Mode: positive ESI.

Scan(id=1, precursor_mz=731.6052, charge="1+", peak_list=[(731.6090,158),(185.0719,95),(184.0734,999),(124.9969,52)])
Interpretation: sphingomyelin; SM 36:1;O2; C41H83N2O6P; [M+H]+. Retention 6.9 min.
Annotated peaks: m/z 124.9969 C4HN2O3+; m/z 184.0734 C5H15NO4P+; m/z 731.6090 C41H84N2O6P+ (precursor)

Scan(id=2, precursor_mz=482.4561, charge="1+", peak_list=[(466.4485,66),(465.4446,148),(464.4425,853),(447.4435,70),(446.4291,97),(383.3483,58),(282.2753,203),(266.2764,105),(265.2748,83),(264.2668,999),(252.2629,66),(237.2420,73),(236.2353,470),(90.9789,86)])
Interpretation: [M+H]+ of Cer 30:1;O2, C30H59NO3 (rule-based lipid annotation). Retention 8.7 min.
Annotated peaks: m/z 236.2353 C16H30N+; m/z 264.2668 C18H34N+; m/z 383.3483 C24H47O3+ (C6H13N lost); m/z 464.4425 C30H58NO2+ (H2O lost)

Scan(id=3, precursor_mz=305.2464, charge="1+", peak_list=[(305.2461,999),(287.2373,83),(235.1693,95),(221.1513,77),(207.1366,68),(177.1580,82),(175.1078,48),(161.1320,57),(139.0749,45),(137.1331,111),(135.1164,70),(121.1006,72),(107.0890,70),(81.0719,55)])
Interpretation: The ion is C20H33O2+. (p = 1.00). Retention 7.1 min.
Annotated peaks: m/z 121.1006 C9H13+; m/z 135.1164 C10H15+; m/z 137.1331 C10H17+; m/z 139.0749 C8H11O2+; m/z 161.1320 C12H17+; m/z 207.1366 C13H19O2+ (C7H14 lost); m/z 221.1513 C14H21O2+ (C6H12 lost); m/z 235.1693 C15H23O2+ (C5H10 lost); m/z 287.2373 C20H31O+ (H2O lost); m/z 305.2461 C20H33O2+ (precursor)

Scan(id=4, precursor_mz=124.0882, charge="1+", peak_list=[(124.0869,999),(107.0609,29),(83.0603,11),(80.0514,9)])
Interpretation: The ion is C6H10N3+. (p = 0.91). Retention 9.1 min.
Annotated peaks: m/z 83.0603 C4H7N2+ (C2H3N lost); m/z 107.0609 C6H7N2+ (NH3 lost); m/z 124.0869 C6H10N3+ (precursor)

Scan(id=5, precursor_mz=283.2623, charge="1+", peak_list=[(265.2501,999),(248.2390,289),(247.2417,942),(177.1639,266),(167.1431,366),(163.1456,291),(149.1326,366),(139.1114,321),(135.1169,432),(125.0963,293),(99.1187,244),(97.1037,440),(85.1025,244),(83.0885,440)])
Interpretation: The ion is C18H35O2+. (p = 1.00). Retention 7.6 min.
Annotated peaks: m/z 85.1025 C6H13+; m/z 125.0963 C8H13O+; m/z 135.1169 C10H15+; m/z 139.1114 C9H15O+; m/z 149.1326 C11H17+; m/z 167.1431 C11H19O+; m/z 247.2417 C18H31+ (2 H2O lost); m/z 265.2501 C18H33O+ (H2O lost)

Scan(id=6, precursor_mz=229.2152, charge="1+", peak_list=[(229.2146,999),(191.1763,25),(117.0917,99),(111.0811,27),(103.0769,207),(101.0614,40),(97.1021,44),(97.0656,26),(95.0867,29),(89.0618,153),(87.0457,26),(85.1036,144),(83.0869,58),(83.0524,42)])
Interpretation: C14H29O2+; most likely C14H28O2 as [M+H]+. No structure assigned. (p = 0.96). Retention 6.8 min.
Chance of each structure for C14H28O2 [M+H]+: Ethyl dodecanoate, CCCCCCCCCCCC(=O)OCC, p=0.08; Myristic acid, CCCCCCCCCCCCCC(=O)O, p=0.07; something else, p=0.85
Annotated peaks: m/z 83.0869 C6H11+; m/z 87.0457 C4H7O2+; m/z 95.0867 C7H11+; m/z 97.0656 C6H9O+; m/z 97.1021 C7H13+; m/z 101.0614 C5H9O2+; m/z 103.0769 C5H11O2+; m/z 111.0811 C7H11O+; m/z 117.0917 C6H13O2+; m/z 229.2146 C14H29O2+ (precursor)

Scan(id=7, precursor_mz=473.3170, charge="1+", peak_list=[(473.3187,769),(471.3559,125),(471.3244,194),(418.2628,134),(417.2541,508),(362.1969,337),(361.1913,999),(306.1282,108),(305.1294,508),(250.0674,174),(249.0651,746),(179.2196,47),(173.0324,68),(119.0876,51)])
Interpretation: C29H46O3P+; most likely C29H45O3P as [M+H]+. No structure assigned. (p = 0.91). Retention 8.2 min.
Chance of each structure for C29H45O3P [M+H]+: CC(C)(C)c1ccc(OP(C)(=O)Oc2ccc(C(C)(C)C)cc2C(C)(C)C)c(C(C)(C)C)c1, p=0.25; bis(2,4-ditert-butylphenyl) methyl phosphite, COP(Oc1ccc(C(C)(C)C)cc1C(C)(C)C)Oc1ccc(C(C)(C)C)cc1C(C)(C)C, p=0.14; Cc1cc(C(C)(C)C)c(OP(O)Oc2ccc(C(C)(C)C)cc2C(C)(C)C)c(C(C)(C)C)c1, p=0.11; something else, p=0.50
Annotated peaks: m/z 249.0651 C13H14O3P+; m/z 305.1294 C17H22O3P+; m/z 361.1913 C21H30O3P+; m/z 417.2541 C25H38O3P+ (C4H8 lost); m/z 473.3187 C29H46O3P+ (precursor)

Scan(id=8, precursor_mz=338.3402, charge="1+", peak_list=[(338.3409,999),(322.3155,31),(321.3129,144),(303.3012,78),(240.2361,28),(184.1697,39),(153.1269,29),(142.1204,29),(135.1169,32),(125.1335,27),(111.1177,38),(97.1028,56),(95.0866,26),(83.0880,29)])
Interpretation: C22H44NO+; most likely C22H43NO as [M+H]+. No structure assigned. (p = 0.96). Retention 8.3 min.
Annotated peaks: m/z 95.0866 C7H11+; m/z 97.1028 C7H13+; m/z 111.1177 C8H15+; m/z 125.1335 C9H17+; m/z 135.1169 C10H15+; m/z 153.1269 C10H17O+; m/z 184.1697 C11H22NO+; m/z 303.3012 C22H39+ (H2O + NH3 lost); m/z 321.3129 C22H41O+ (NH3 lost); m/z 338.3409 C22H44NO+ (precursor)

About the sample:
Species: Homo sapiens
MS platform: impact
Sample: material: feces; extract: ethanol-water (9:1); clinical group: healthy; time: day 18; method: C18 reverse phase, ESI positive, Maxis Impact HD
Data set: Malawi Legume Study
Tags: Stool, metabolomics
